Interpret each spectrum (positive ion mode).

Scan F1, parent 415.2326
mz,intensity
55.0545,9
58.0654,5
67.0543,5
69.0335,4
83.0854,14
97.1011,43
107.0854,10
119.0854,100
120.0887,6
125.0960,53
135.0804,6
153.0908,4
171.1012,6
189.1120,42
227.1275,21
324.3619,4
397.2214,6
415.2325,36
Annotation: The ion is C21H35O8+. Confidence 0.94. Observed at 5.8 min.
Annotated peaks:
  m/z 55.0545 C4H7+
  m/z 67.0543 C5H7+
  m/z 83.0854 C6H11+
  m/z 97.1011 C7H13+
  m/z 107.0854 C8H11+
  m/z 119.0854 C9H11+
  m/z 125.0960 C8H13O+
  m/z 135.0804 C9H11O+
  m/z 171.1012 C9H15O3+
  m/z 189.1120 C9H17O4+
  m/z 227.1275 C12H19O4+
  m/z 397.2214 C21H33O7+
  m/z 415.2325 precursor

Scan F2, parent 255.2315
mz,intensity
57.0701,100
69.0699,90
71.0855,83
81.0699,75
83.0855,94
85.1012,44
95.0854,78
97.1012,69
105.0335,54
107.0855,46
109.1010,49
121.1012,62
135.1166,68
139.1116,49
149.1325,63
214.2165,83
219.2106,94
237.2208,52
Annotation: The ion is C16H31O2+. Class: Fatty Acyls. Confidence 1.00. Observed at 6.8 min.
Annotated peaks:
  m/z 57.0701 C4H9+
  m/z 69.0699 C5H9+
  m/z 71.0855 C5H11+
  m/z 81.0699 C6H9+
  m/z 83.0855 C6H11+
  m/z 85.1012 C6H13+
  m/z 95.0854 C7H11+
  m/z 97.1012 C7H13+
  m/z 107.0855 C8H11+
  m/z 109.1010 C8H13+
  m/z 121.1012 C9H13+
  m/z 135.1166 C10H15+
  m/z 139.1116 C9H15O+
  m/z 219.2106 C16H27+
  m/z 237.2208 C16H29O+

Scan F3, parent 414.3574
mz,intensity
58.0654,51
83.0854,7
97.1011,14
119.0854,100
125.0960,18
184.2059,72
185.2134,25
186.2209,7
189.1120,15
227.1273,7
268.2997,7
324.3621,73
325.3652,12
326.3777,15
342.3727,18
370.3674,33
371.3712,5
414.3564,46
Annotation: Best ion formula, uncertain: C24H48NO4+. Confidence 0.77. Observed at 5.8 min.
Annotated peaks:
  m/z 58.0654 C3H8N+
  m/z 83.0854 C6H11+
  m/z 97.1011 C7H13+
  m/z 119.0854 C9H11+
  m/z 125.0960 C8H13O+
  m/z 184.2059 C12H26N+
  m/z 186.2209 C12H28N+
  m/z 189.1120 C9H17O4+
  m/z 227.1273 C12H19O4+
  m/z 268.2997 C18H38N+
  m/z 324.3621 C22H46N+
  m/z 326.3777 C22H48N+
  m/z 342.3727 C22H48NO+
  m/z 370.3674 C23H48NO2+
  m/z 414.3564 precursor

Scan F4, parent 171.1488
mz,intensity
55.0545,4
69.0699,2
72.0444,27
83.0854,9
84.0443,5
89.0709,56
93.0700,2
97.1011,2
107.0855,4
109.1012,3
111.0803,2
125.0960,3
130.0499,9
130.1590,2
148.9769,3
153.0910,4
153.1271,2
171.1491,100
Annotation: Ion C9H19N2O+, likely [M+H]+ of C9H18N2O; structure open. Confidence 0.92. Observed at 6.0 min.
Ranked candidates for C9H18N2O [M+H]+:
  3-Cyclohexyl-1,1-dimethylurea, CN(C)C(=O)NC1CCCCC1 0.14
  none of these 0.86
Annotated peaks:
  m/z 55.0545 C4H7+
  m/z 69.0699 C5H9+
  m/z 72.0444 C3H6NO+
  m/z 83.0854 C6H11+
  m/z 84.0443 C4H6NO+
  m/z 89.0709 C3H9N2O+
  m/z 93.0700 C7H9+
  m/z 107.0855 C8H11+
  m/z 109.1012 C8H13+
  m/z 125.0960 C8H13O+
  m/z 171.1491 precursor

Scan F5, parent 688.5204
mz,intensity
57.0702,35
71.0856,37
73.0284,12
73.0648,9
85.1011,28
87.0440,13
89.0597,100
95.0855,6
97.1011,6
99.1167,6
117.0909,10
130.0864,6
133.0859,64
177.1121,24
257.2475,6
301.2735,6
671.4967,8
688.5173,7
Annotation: The ion is C34H74NO12+. Confidence 0.99. Observed at 7.0 min.
Annotated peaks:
  m/z 57.0702 C4H9+
  m/z 71.0856 C5H11+
  m/z 73.0284 C3H5O2+
  m/z 73.0648 C4H9O+
  m/z 85.1011 C6H13+
  m/z 87.0440 C4H7O2+
  m/z 89.0597 C4H9O2+
  m/z 95.0855 C7H11+
  m/z 97.1011 C7H13+
  m/z 99.1167 C7H15+
  m/z 117.0909 C6H13O2+
  m/z 133.0859 C6H13O3+
  m/z 177.1121 C8H17O4+
  m/z 257.2475 C16H33O2+
  m/z 301.2735 C18H37O3+
  m/z 688.5173 precursor

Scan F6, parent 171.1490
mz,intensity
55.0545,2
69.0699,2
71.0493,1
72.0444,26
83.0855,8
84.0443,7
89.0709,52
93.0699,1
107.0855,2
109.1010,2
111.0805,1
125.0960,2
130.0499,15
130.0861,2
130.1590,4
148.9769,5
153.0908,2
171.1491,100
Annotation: Ion C9H19N2O+, likely [M+H]+ of C9H18N2O; structure open. Confidence 0.92. Observed at 7.0 min.
Ranked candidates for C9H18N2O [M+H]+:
  3-Cyclohexyl-1,1-dimethylurea, CN(C)C(=O)NC1CCCCC1 0.14
  none of these 0.86
Annotated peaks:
  m/z 55.0545 C4H7+
  m/z 72.0444 C3H6NO+
  m/z 83.0855 C6H11+
  m/z 84.0443 C4H6NO+
  m/z 89.0709 C3H9N2O+
  m/z 171.1491 precursor

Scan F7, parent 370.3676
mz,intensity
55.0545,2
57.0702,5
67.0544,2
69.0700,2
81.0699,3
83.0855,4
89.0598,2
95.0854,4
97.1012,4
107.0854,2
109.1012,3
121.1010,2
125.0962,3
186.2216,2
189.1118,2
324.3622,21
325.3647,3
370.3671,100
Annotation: Ion C23H48NO2+, likely [M+H]+ of C23H47NO2; structure open. Confidence 0.85. Observed at 6.6 min.
Annotated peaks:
  m/z 55.0545 C4H7+
  m/z 57.0702 C4H9+
  m/z 67.0544 C5H7+
  m/z 69.0700 C5H9+
  m/z 81.0699 C6H9+
  m/z 83.0855 C6H11+
  m/z 95.0854 C7H11+
  m/z 97.1012 C7H13+
  m/z 107.0854 C8H11+
  m/z 109.1012 C8H13+
  m/z 121.1010 C9H13+
  m/z 125.0962 C8H13O+
  m/z 186.2216 C12H28N+
  m/z 324.3622 C22H46N+
  m/z 370.3671 precursor

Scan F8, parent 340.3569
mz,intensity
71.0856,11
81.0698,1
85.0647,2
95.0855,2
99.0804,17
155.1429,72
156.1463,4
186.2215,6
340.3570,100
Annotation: The ion is C22H46NO+. Confidence 0.99. Observed at 6.3 min.
Annotated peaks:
  m/z 71.0856 C5H11+
  m/z 99.0804 C6H11O+
  m/z 155.1429 C10H19O+
  m/z 186.2215 C12H28N+
  m/z 340.3570 precursor

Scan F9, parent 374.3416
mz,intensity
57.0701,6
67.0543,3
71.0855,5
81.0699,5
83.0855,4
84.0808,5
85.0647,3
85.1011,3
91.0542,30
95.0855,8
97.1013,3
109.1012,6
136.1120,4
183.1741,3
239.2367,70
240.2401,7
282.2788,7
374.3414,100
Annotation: Ion C25H44NO+, likely [M]+ of C25H44NO; structure open. Class: Benzene and substituted derivatives. Confidence 0.77. Observed at 6.6 min.
Ranked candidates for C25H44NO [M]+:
  CCCCCCCCCCCC(=O)CCCC[N+](C)(C)Cc1ccccc1 (in silico) 0.11
  none of these 0.89
Annotated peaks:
  m/z 57.0701 C4H9+
  m/z 71.0855 C5H11+
  m/z 81.0699 C6H9+
  m/z 83.0855 C6H11+
  m/z 84.0808 C5H10N+
  m/z 85.0647 C5H9O+
  m/z 85.1011 C6H13+
  m/z 91.0542 C7H7+
  m/z 95.0855 C7H11+
  m/z 109.1012 C8H13+
  m/z 136.1120 C9H14N+
  m/z 239.2367 C16H31O+
  m/z 282.2788 C18H36NO+
  m/z 374.3414 precursor

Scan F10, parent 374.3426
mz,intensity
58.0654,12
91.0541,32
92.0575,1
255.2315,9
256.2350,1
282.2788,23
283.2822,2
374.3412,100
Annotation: Ion C25H44NO+, likely [M]+ of C25H44NO; structure open. Class: Benzene and substituted derivatives. Confidence 0.95. Observed at 6.2 min.
Ranked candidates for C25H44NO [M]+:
  benzyl-hexadecanoyl-dimethylazanium, CCCCCCCCCCCCCCCC(=O)[N+](C)(C)Cc1ccccc1 0.16
  CC(=O)CCCCCCCCCCCCCC[N+](C)(C)Cc1ccccc1 (in silico) 0.14
  none of these 0.70
Annotated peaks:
  m/z 58.0654 C3H8N+
  m/z 91.0541 C7H7+
  m/z 282.2788 C18H36NO+
  m/z 374.3412 precursor

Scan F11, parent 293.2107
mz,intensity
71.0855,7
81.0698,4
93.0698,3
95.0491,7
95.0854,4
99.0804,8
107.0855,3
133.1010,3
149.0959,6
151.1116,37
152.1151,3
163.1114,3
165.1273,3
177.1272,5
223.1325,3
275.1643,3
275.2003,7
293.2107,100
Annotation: The ion is C18H29O3+. Confidence 1.00. Observed at 6.2 min.
Annotated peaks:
  m/z 71.0855 C5H11+
  m/z 81.0698 C6H9+
  m/z 93.0698 C7H9+
  m/z 95.0491 C6H7O+
  m/z 95.0854 C7H11+
  m/z 99.0804 C6H11O+
  m/z 107.0855 C8H11+
  m/z 133.1010 C10H13+
  m/z 149.0959 C10H13O+
  m/z 151.1116 C10H15O+
  m/z 163.1114 C11H15O+
  m/z 165.1273 C11H17O+
  m/z 177.1272 C12H17O+
  m/z 223.1325 C13H19O3+
  m/z 275.2003 C18H27O2+
  m/z 293.2107 precursor

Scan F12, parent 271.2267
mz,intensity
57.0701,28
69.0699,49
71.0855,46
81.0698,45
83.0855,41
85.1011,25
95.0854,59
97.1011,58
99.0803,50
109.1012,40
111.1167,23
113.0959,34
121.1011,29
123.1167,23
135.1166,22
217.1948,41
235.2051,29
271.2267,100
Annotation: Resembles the [M+H-H2O]+ spectrum of 8-hydroxy-8-(3-octyloxiran-2-yl)octanoic acid (CCCCCCCCC1OC1C(O)CCCCCCC(=O)O, m/z 297.2424); the precursor differs by -C2H2. Ion formula C16H31O3+. Treat the relationship as a lead only. Observed at 6.6 min.
Annotated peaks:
  m/z 57.0701 C4H9+
  m/z 69.0699 C5H9+
  m/z 71.0855 C5H11+
  m/z 81.0698 C6H9+
  m/z 83.0855 C6H11+
  m/z 85.1011 C6H13+
  m/z 95.0854 C7H11+
  m/z 97.1011 C7H13+
  m/z 99.0803 C6H11O+
  m/z 109.1012 C8H13+
  m/z 111.1167 C8H15+
  m/z 121.1011 C9H13+
  m/z 123.1167 C9H15+
  m/z 135.1166 C10H15+
  m/z 217.1948 C16H25+
  m/z 235.2051 C16H27O+
  m/z 271.2267 precursor

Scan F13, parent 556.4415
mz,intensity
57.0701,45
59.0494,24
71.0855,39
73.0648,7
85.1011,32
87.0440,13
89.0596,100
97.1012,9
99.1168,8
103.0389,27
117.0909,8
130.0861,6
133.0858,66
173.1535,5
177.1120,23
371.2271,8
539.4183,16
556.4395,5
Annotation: The ion is C28H62NO9+. Confidence 1.00. Observed at 6.9 min.
Annotated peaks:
  m/z 57.0701 C4H9+
  m/z 59.0494 C3H7O+
  m/z 71.0855 C5H11+
  m/z 73.0648 C4H9O+
  m/z 85.1011 C6H13+
  m/z 87.0440 C4H7O2+
  m/z 89.0596 C4H9O2+
  m/z 97.1012 C7H13+
  m/z 99.1168 C7H15+
  m/z 103.0389 C4H7O3+
  m/z 117.0909 C6H13O2+
  m/z 133.0858 C6H13O3+
  m/z 173.1535 C10H21O2+
  m/z 177.1120 C8H17O4+
  m/z 371.2271 C16H35O9+
  m/z 556.4395 precursor

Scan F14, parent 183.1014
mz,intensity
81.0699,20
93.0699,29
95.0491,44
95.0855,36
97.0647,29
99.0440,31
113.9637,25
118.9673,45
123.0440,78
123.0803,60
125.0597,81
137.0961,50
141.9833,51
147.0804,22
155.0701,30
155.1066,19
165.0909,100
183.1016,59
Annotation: The ion is C10H15O3+. Confidence 1.00. Observed at 6.4 min.
Annotated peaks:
  m/z 81.0699 C6H9+
  m/z 93.0699 C7H9+
  m/z 95.0491 C6H7O+
  m/z 95.0855 C7H11+
  m/z 97.0647 C6H9O+
  m/z 99.0440 C5H7O2+
  m/z 123.0440 C7H7O2+
  m/z 123.0803 C8H11O+
  m/z 125.0597 C7H9O2+
  m/z 137.0961 C9H13O+
  m/z 147.0804 C10H11O+
  m/z 155.0701 C8H11O3+
  m/z 155.1066 C9H15O2+
  m/z 165.0909 C10H13O2+
  m/z 183.1016 precursor

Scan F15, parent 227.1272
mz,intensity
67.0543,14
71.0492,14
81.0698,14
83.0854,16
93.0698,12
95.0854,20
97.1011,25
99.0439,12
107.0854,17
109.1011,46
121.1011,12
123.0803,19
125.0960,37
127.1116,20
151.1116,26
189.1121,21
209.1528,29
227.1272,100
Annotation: The ion is C12H19O4+. Possibly formed in the source. Confidence 1.00. Observed at 5.6 min.
Annotated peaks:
  m/z 67.0543 C5H7+
  m/z 71.0492 C4H7O+
  m/z 81.0698 C6H9+
  m/z 83.0854 C6H11+
  m/z 93.0698 C7H9+
  m/z 95.0854 C7H11+
  m/z 97.1011 C7H13+
  m/z 99.0439 C5H7O2+
  m/z 107.0854 C8H11+
  m/z 109.1011 C8H13+
  m/z 121.1011 C9H13+
  m/z 123.0803 C8H11O+
  m/z 125.0960 C8H13O+
  m/z 127.1116 C8H15O+
  m/z 151.1116 C10H15O+
  m/z 189.1121 C9H17O4+
  m/z 227.1272 precursor

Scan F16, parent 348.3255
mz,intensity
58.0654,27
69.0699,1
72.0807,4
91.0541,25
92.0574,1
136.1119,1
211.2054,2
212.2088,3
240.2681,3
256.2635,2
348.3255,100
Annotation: The ion is C23H42NO+. Class: Benzene and substituted derivatives. Confidence 1.00. Observed at 6.1 min.
Annotated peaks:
  m/z 58.0654 C3H8N+
  m/z 72.0807 C4H10N+
  m/z 91.0541 C7H7+
  m/z 211.2054 C14H27O+
  m/z 240.2681 C16H34N+
  m/z 256.2635 C16H34NO+
  m/z 348.3255 precursor

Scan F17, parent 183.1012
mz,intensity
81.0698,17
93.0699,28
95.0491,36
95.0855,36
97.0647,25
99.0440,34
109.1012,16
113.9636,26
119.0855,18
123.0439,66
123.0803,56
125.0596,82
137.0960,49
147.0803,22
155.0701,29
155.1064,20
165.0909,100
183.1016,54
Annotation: The ion is C10H15O3+. Confidence 1.00. Observed at 6.1 min.
Annotated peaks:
  m/z 81.0698 C6H9+
  m/z 93.0699 C7H9+
  m/z 95.0491 C6H7O+
  m/z 95.0855 C7H11+
  m/z 97.0647 C6H9O+
  m/z 99.0440 C5H7O2+
  m/z 109.1012 C8H13+
  m/z 119.0855 C9H11+
  m/z 123.0439 C7H7O2+
  m/z 123.0803 C8H11O+
  m/z 125.0596 C7H9O2+
  m/z 137.0960 C9H13O+
  m/z 147.0803 C10H11O+
  m/z 155.0701 C8H11O3+
  m/z 155.1064 C9H15O2+
  m/z 165.0909 C10H13O2+
  m/z 183.1016 precursor

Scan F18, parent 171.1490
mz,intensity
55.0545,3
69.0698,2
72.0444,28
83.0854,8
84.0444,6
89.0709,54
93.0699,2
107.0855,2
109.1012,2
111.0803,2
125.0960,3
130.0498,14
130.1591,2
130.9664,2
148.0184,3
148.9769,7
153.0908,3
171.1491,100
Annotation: Ion C9H19N2O+, likely [M+H]+ of C9H18N2O; structure open. Confidence 0.91. Observed at 6.2 min.
Ranked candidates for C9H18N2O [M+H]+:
  3-Cyclohexyl-1,1-dimethylurea, CN(C)C(=O)NC1CCCCC1 0.14
  none of these 0.86
Annotated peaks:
  m/z 55.0545 C4H7+
  m/z 72.0444 C3H6NO+
  m/z 83.0854 C6H11+
  m/z 84.0444 C4H6NO+
  m/z 89.0709 C3H9N2O+
  m/z 107.0855 C8H11+
  m/z 125.0960 C8H13O+
  m/z 171.1491 precursor

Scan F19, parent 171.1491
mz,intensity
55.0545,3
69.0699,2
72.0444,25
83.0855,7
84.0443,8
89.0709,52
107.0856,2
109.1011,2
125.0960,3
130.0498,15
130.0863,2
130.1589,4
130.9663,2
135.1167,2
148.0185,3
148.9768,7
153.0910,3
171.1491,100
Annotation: Ion C9H19N2O+, likely [M+H]+ of C9H18N2O; structure open. Confidence 0.91. Observed at 6.4 min.
Ranked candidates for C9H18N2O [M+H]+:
  3-Cyclohexyl-1,1-dimethylurea, CN(C)C(=O)NC1CCCCC1 0.14
  none of these 0.86
Annotated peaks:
  m/z 55.0545 C4H7+
  m/z 72.0444 C3H6NO+
  m/z 83.0855 C6H11+
  m/z 84.0443 C4H6NO+
  m/z 89.0709 C3H9N2O+
  m/z 109.1011 C8H13+
  m/z 125.0960 C8H13O+
  m/z 171.1491 precursor

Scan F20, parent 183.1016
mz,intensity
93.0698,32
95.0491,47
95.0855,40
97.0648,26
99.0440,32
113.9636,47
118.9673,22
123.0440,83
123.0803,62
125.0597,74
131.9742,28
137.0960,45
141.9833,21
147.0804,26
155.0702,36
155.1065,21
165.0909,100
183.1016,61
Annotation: The ion is C10H15O3+. Confidence 1.00. Observed at 5.9 min.
Annotated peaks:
  m/z 93.0698 C7H9+
  m/z 95.0491 C6H7O+
  m/z 95.0855 C7H11+
  m/z 97.0648 C6H9O+
  m/z 99.0440 C5H7O2+
  m/z 123.0440 C7H7O2+
  m/z 123.0803 C8H11O+
  m/z 125.0597 C7H9O2+
  m/z 137.0960 C9H13O+
  m/z 147.0804 C10H11O+
  m/z 155.0702 C8H11O3+
  m/z 155.1065 C9H15O2+
  m/z 165.0909 C10H13O2+
  m/z 183.1016 precursor

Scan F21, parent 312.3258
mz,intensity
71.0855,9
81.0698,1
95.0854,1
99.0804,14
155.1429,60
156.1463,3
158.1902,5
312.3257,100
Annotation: The ion is C20H42NO+. Confidence 0.99. Observed at 5.7 min.
Annotated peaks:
  m/z 71.0855 C5H11+
  m/z 99.0804 C6H11O+
  m/z 155.1429 C10H19O+
  m/z 158.1902 C10H24N+
  m/z 312.3257 precursor

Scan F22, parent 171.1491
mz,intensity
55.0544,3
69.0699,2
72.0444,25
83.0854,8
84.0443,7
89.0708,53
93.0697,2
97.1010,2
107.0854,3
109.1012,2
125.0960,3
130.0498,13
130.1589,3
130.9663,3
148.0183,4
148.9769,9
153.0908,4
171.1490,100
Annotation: Ion C9H19N2O+, likely [M+H]+ of C9H18N2O; structure open. Confidence 0.90. Observed at 5.8 min.
Ranked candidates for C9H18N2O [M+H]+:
  3-Cyclohexyl-1,1-dimethylurea, CN(C)C(=O)NC1CCCCC1 0.14
  none of these 0.86
Annotated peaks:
  m/z 55.0544 C4H7+
  m/z 72.0444 C3H6NO+
  m/z 83.0854 C6H11+
  m/z 84.0443 C4H6NO+
  m/z 89.0708 C3H9N2O+
  m/z 97.1010 C7H13+
  m/z 107.0854 C8H11+
  m/z 125.0960 C8H13O+
  m/z 171.1490 precursor

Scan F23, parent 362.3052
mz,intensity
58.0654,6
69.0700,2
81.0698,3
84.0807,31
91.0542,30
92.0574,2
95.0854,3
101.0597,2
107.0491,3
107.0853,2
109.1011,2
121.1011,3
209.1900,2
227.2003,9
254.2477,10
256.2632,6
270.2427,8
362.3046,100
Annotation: The ion is C23H40NO2+. Confidence 1.00. Observed at 5.7 min.
Annotated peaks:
  m/z 58.0654 C3H8N+
  m/z 69.0700 C5H9+
  m/z 81.0698 C6H9+
  m/z 84.0807 C5H10N+
  m/z 91.0542 C7H7+
  m/z 95.0854 C7H11+
  m/z 101.0597 C5H9O2+
  m/z 107.0491 C7H7O+
  m/z 107.0853 C8H11+
  m/z 109.1011 C8H13+
  m/z 121.1011 C9H13+
  m/z 209.1900 C14H25O+
  m/z 227.2003 C14H27O2+
  m/z 254.2477 C16H32NO+
  m/z 256.2632 C16H34NO+
  m/z 270.2427 C16H32NO2+
  m/z 362.3046 precursor

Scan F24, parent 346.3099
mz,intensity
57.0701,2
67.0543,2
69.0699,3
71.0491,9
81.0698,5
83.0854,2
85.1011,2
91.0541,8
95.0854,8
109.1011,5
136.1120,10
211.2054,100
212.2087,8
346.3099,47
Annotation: Ion C23H40NO+, likely [M]+ of C23H40NO; structure open. Class: Benzene and substituted derivatives. Confidence 0.97. Observed at 6.1 min.
Ranked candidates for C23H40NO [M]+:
  CCCCCCCCCCC(=O)CCC[N+](C)(C)Cc1ccccc1 (in silico) 0.17
  none of these 0.83
Annotated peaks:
  m/z 71.0491 C4H7O+
  m/z 81.0698 C6H9+
  m/z 91.0541 C7H7+
  m/z 95.0854 C7H11+
  m/z 109.1011 C8H13+
  m/z 136.1120 C9H14N+
  m/z 211.2054 C14H27O+
  m/z 346.3099 precursor

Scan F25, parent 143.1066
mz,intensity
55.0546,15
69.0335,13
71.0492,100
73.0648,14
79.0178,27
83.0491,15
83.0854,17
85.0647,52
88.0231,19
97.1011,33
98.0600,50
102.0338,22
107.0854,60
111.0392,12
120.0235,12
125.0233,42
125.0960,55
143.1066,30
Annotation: The ion is C8H15O2+. Confidence 1.00. Observed at 5.7 min.
Annotated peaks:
  m/z 55.0546 C4H7+
  m/z 69.0335 C4H5O+
  m/z 71.0492 C4H7O+
  m/z 73.0648 C4H9O+
  m/z 83.0491 C5H7O+
  m/z 83.0854 C6H11+
  m/z 85.0647 C5H9O+
  m/z 97.1011 C7H13+
  m/z 107.0854 C8H11+
  m/z 125.0960 C8H13O+
  m/z 143.1066 precursor

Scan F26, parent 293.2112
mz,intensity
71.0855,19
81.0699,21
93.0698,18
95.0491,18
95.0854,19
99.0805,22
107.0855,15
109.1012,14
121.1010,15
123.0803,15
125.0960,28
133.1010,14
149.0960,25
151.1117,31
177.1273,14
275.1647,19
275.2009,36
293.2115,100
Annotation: The ion is C18H29O3+. Class: Fatty Acyls. Confidence 1.00. Observed at 6.4 min.
Annotated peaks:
  m/z 71.0855 C5H11+
  m/z 81.0699 C6H9+
  m/z 93.0698 C7H9+
  m/z 95.0491 C6H7O+
  m/z 95.0854 C7H11+
  m/z 99.0805 C6H11O+
  m/z 107.0855 C8H11+
  m/z 109.1012 C8H13+
  m/z 121.1010 C9H13+
  m/z 123.0803 C8H11O+
  m/z 125.0960 C8H13O+
  m/z 133.1010 C10H13+
  m/z 149.0960 C10H13O+
  m/z 151.1117 C10H15O+
  m/z 177.1273 C12H17O+
  m/z 275.2009 C18H27O2+
  m/z 293.2115 precursor

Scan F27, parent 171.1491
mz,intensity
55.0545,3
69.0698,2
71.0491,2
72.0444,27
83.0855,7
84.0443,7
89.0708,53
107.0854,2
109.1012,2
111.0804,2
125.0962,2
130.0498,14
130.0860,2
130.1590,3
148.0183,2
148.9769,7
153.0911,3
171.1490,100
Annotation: Ion C9H19N2O+, likely [M+H]+ of C9H18N2O; structure open. Confidence 0.92. Observed at 6.6 min.
Ranked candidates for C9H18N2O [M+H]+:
  3-Cyclohexyl-1,1-dimethylurea, CN(C)C(=O)NC1CCCCC1 0.14
  none of these 0.86
Annotated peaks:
  m/z 55.0545 C4H7+
  m/z 72.0444 C3H6NO+
  m/z 83.0855 C6H11+
  m/z 84.0443 C4H6NO+
  m/z 89.0708 C3H9N2O+
  m/z 109.1012 C8H13+
  m/z 171.1490 precursor

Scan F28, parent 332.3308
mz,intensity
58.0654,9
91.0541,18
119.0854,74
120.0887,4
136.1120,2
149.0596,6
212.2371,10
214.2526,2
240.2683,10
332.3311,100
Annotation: Best ion formula, uncertain: C23H42N+. Confidence 0.79. Observed at 6.8 min.
Annotated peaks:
  m/z 58.0654 C3H8N+
  m/z 91.0541 C7H7+
  m/z 119.0854 C9H11+
  m/z 212.2371 C14H30N+
  m/z 240.2683 C16H34N+
  m/z 332.3311 precursor

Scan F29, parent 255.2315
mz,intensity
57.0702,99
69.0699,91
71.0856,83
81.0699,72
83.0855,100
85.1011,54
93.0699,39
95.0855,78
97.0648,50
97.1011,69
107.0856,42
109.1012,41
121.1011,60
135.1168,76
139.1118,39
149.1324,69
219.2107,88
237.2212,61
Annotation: The ion is C16H31O2+. Class: Fatty Acyls. Confidence 1.00. Observed at 6.3 min.
Annotated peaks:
  m/z 57.0702 C4H9+
  m/z 69.0699 C5H9+
  m/z 71.0856 C5H11+
  m/z 81.0699 C6H9+
  m/z 83.0855 C6H11+
  m/z 85.1011 C6H13+
  m/z 93.0699 C7H9+
  m/z 95.0855 C7H11+
  m/z 97.0648 C6H9O+
  m/z 97.1011 C7H13+
  m/z 107.0856 C8H11+
  m/z 109.1012 C8H13+
  m/z 121.1011 C9H13+
  m/z 135.1168 C10H15+
  m/z 139.1118 C9H15O+
  m/z 219.2107 C16H27+
  m/z 237.2212 C16H29O+

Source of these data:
Source given for the study: built environment
Mass spectrometer: Q Exactive
Run details: setting: research building; extract: 50% ethanol; material: metal surface swab; method: C18 positive ESI Q Exactive Plus; surface location: garbage_can
Title: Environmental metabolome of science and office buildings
Keywords: built environment
MassIVE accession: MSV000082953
